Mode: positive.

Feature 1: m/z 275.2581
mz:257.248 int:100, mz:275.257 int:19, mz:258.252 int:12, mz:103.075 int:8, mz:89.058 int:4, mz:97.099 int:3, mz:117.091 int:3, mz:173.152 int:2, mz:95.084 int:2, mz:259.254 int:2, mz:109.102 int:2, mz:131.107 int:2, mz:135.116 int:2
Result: Composition C16H35O3+; not identified further. Possibly formed in the source. Eluted at 7.9 min.
Assigned peaks: 275.257 precursor; 257.248 C16H33O2+ (H2O lost); 103.075 C5H11O2+

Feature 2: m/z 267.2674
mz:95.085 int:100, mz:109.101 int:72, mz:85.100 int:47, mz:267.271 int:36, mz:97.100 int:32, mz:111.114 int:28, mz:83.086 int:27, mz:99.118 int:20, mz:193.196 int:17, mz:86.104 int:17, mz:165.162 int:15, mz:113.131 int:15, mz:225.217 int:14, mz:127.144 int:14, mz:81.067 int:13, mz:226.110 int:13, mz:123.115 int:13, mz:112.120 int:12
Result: Composition C18H35O+; not identified further. Eluted at 8.5 min.
Assigned peaks: 267.271 precursor; 193.196 C14H25+ (C4H10O lost); 113.131 C8H17+; 109.101 C8H13+; 99.118 C7H15+; 97.100 C7H13+; 95.085 C7H11+; 85.100 C6H13+; 83.086 C6H11+

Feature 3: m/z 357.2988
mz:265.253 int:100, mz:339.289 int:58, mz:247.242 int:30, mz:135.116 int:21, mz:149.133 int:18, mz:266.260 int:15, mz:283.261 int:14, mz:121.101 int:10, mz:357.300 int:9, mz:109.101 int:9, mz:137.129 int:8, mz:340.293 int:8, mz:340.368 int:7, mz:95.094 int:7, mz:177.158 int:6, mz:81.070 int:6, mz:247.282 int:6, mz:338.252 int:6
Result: [M+H]+ of C21H40O4. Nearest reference: MG 18:1; the fit is partial. Double-bond position and branching are not determined. Eluted at 7.6 min.
Assigned peaks: 357.300 precursor; 339.289 C21H39O3+ (H2O lost); 283.261 C18H35O2+ (C3H6O2 lost); 265.253 C18H33O+ (C3H8O3 lost); 247.242 C18H31+; 149.133 C11H17+; 135.116 C10H15+; 121.101 C9H13+; 109.101 C8H13+

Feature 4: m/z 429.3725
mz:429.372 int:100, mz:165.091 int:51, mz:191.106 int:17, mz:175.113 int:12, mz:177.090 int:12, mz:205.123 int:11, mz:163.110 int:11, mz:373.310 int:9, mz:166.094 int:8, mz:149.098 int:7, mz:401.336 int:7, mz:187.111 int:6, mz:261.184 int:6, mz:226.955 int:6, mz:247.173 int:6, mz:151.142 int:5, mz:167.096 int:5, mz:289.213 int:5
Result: Composition C29H49O2+; not identified further. Eluted at 9.6 min.
Assigned peaks: 429.372 precursor; 373.310 C25H41O2+ (C4H8 lost); 261.184 C17H25O2+; 205.123 C13H17O2+; 191.106 C12H15O2+; 187.111 C13H15O+; 177.090 C11H13O2+; 175.113 C12H15O+; 165.091 C10H13O2+; 163.110 C11H15O+

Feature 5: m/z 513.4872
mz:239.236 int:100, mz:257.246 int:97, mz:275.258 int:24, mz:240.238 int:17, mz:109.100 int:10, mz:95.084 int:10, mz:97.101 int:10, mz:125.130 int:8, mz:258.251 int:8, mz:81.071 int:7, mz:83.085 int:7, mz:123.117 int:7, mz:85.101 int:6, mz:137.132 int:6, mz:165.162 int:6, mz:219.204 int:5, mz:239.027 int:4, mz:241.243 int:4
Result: Composition C32H65O4+; not identified further. Eluted at 7.9 min.
Assigned peaks: 275.258 C16H35O3+; 257.246 C16H33O2+; 239.236 C16H31O+; 165.162 C12H21+; 137.132 C10H17+; 123.117 C9H15+; 109.100 C8H13+; 97.101 C7H13+; 85.101 C6H13+; 83.085 C6H11+; 81.071 C6H9+

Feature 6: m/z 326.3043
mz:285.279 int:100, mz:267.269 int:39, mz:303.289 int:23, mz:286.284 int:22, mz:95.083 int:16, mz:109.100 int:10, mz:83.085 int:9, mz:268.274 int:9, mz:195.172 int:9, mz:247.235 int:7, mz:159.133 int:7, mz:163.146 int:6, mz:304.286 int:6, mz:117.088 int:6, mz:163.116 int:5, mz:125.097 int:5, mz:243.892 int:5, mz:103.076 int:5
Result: Composition C20H40NO2+; not identified further. Eluted at 8.5 min.
Assigned peaks: 285.279 C18H37O2+ (C2H3N lost); 267.269 C18H35O+ (C2H5NO lost); 125.097 C8H13O+; 109.100 C8H13+; 103.076 C5H11O2+; 83.085 C6H11+

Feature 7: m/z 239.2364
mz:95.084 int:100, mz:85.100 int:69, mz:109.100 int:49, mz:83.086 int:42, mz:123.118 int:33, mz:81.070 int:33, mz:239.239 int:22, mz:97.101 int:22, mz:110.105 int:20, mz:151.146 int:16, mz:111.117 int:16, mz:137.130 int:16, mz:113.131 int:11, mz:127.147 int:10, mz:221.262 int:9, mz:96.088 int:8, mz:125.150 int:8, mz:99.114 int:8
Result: Composition C16H31O+; not identified further. Likely class: Fatty Acyls. Possibly formed in the source. Eluted at 7.9 min.
Assigned peaks: 239.239 precursor; 127.147 C9H19+; 123.118 C9H15+; 113.131 C8H17+; 111.117 C8H15+; 109.100 C8H13+; 97.101 C7H13+; 95.084 C7H11+; 85.100 C6H13+; 83.086 C6H11+; 81.070 C6H9+

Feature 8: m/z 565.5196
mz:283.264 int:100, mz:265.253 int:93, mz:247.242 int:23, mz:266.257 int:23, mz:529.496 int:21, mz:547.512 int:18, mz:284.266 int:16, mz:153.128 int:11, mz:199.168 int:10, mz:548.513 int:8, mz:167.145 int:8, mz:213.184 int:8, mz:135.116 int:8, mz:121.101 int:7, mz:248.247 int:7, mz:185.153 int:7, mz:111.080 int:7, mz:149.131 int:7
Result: Composition C36H69O4+; not identified further. Likely class: Fatty Acyls. Eluted at 8.0 min.
Assigned peaks: 547.512 C36H67O3+ (H2O lost); 529.496 C36H65O2+ (2 H2O lost); 283.264 C18H35O2+; 265.253 C18H33O+; 247.242 C18H31+; 213.184 C13H25O2+; 199.168 C12H23O2+; 185.153 C11H21O2+; 153.128 C10H17O+; 149.131 C11H17+; 135.116 C10H15+; 121.101 C9H13+; 111.080 C7H11O+

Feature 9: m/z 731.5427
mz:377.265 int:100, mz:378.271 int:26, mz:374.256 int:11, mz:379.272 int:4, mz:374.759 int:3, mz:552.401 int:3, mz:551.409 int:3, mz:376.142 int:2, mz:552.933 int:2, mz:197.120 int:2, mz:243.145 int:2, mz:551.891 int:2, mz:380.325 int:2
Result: Composition C42H76NaO8+; not identified further. Eluted at 7.1 min.

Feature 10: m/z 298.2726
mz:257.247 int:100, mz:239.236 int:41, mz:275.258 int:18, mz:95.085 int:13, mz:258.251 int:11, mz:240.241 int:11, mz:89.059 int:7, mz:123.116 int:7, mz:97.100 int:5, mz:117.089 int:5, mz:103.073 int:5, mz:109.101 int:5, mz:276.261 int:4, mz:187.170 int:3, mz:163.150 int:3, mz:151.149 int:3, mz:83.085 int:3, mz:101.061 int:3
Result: Composition C18H36NO2+; not identified further. Eluted at 7.9 min.
Assigned peaks: 257.247 C16H33O2+ (C2H3N lost); 239.236 C16H31O+ (C2H5NO lost); 123.116 C9H15+; 109.101 C8H13+; 97.100 C7H13+; 95.085 C7H11+

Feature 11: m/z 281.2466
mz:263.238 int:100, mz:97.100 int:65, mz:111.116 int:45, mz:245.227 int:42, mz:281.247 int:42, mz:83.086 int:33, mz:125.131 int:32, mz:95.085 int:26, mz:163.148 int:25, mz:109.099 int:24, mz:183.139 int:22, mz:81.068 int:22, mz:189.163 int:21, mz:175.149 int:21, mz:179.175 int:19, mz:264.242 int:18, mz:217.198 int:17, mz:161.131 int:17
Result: Composition C18H33O2+; not identified further. Likely class: Fatty Acyls. Eluted at 7.6 min.
Assigned peaks: 281.247 precursor; 263.238 C18H31O+ (H2O lost); 245.227 C18H29+ (2 H2O lost); 183.139 C11H19O2+ (C7H14 lost); 163.148 C12H19+; 125.131 C9H17+; 111.116 C8H15+; 97.100 C7H13+; 95.085 C7H11+; 83.086 C6H11+

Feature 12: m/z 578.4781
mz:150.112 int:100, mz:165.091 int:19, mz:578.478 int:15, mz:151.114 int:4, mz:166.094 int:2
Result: No confident match or formula. Eluted at 8.2 min.

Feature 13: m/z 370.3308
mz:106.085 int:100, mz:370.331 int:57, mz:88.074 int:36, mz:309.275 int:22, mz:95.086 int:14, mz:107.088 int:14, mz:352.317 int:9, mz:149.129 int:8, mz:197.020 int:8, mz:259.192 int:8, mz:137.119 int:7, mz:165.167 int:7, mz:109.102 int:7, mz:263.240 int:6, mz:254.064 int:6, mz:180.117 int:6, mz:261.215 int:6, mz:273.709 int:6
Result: Composition C22H44NO3+; not identified further. Eluted at 7.1 min.
Assigned peaks: 370.331 precursor; 109.102 C8H13+; 106.085 C4H12NO2+; 95.086 C7H11+

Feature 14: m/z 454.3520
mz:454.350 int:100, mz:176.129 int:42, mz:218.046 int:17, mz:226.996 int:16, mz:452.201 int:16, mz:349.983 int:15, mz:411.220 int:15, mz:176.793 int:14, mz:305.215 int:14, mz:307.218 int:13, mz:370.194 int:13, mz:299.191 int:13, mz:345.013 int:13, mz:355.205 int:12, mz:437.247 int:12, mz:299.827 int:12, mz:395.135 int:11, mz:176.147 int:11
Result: Not annotated. Eluted at 6.3 min.

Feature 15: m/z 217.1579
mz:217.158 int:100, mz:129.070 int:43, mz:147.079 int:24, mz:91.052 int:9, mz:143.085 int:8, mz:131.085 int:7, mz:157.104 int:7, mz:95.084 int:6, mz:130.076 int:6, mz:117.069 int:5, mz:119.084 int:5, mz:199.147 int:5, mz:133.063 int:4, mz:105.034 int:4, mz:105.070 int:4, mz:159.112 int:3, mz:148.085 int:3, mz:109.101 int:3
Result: Composition C15H21O+; not identified further. Eluted at 6.8 min.
Assigned peaks: 217.158 precursor; 199.147 C15H19+ (H2O lost); 147.079 C10H11O+ (C5H10 lost); 143.085 C11H11+ (C4H10O lost); 131.085 C10H11+ (C5H10O lost); 129.070 C10H9+ (C5H12O lost); 117.069 C9H9+; 109.101 C8H13+; 105.070 C8H9+; 105.034 C7H5O+; 95.084 C7H11+

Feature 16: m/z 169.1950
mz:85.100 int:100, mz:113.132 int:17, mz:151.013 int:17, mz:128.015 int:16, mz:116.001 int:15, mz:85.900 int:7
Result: Composition C12H25+; not identified further. Eluted at 6.7 min.
Assigned peaks: 113.132 C8H17+ (C4H8 lost); 85.100 C6H13+ (C6H12 lost)

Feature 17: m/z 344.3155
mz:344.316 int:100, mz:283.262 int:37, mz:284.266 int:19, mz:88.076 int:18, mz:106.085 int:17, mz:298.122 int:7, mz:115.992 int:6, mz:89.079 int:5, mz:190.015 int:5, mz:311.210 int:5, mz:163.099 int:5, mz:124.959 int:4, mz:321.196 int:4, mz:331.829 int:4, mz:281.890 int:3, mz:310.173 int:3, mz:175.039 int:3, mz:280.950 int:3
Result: Likely formula C20H41NO3 ([M+H]+, ion C20H42NO3+). Eluted at 6.2 min.
Assigned peaks: 344.316 precursor; 283.262 C18H35O2+ (C2H7NO lost); 106.085 C4H12NO2+; 88.076 C4H10NO+
Candidates for C20H41NO3 [M+H]+, with the chance of each: N,N-bis(2-hydroxyethyl)hexadecanamide, CCCCCCCCCCCCCCCC(=O)N(CCO)CCO 0.38; none of these 0.62

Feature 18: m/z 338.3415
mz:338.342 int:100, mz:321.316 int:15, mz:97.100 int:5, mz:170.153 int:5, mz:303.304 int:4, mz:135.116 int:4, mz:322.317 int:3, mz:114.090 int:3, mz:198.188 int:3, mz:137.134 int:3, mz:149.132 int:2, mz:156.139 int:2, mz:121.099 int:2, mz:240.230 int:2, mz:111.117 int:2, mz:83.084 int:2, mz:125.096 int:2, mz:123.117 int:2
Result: Likely formula C22H43NO ([M+H]+, ion C22H44NO+). Likely class: Fatty Acyls. Eluted at 8.7 min.
Assigned peaks: 338.342 precursor; 321.316 C22H41O+ (NH3 lost); 303.304 C22H39+ (H2O + NH3 lost); 240.230 C15H30NO+ (C7H14 lost); 170.153 C10H20NO+; 156.139 C9H18NO+; 149.132 C11H17+; 135.116 C10H15+; 125.096 C8H13O+; 123.117 C9H15+; 114.090 C6H12NO+; 111.117 C8H15+; 97.100 C7H13+; 83.084 C6H11+

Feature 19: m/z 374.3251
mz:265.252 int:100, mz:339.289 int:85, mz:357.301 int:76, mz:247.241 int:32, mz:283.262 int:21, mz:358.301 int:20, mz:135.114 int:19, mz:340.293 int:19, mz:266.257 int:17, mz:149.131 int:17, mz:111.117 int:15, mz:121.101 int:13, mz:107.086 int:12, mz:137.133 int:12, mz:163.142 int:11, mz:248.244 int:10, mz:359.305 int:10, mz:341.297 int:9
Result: Lipid MG 18:1 (C21H40O4, [M+NH4]+); chains and positions are not fixed. Eluted at 7.6 min.
Assigned peaks: 357.301 C21H41O4+ (NH3 lost); 339.289 C21H39O3+ (H2O + NH3 lost); 283.262 C18H35O2+ (C3H9NO2 lost); 265.252 C18H33O+; 247.241 C18H31+; 137.133 C10H17+; 121.101 C9H13+; 111.117 C8H15+; 107.086 C8H11+

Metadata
Source given for the study: Homo sapiens
Instrument: maXis
Sample: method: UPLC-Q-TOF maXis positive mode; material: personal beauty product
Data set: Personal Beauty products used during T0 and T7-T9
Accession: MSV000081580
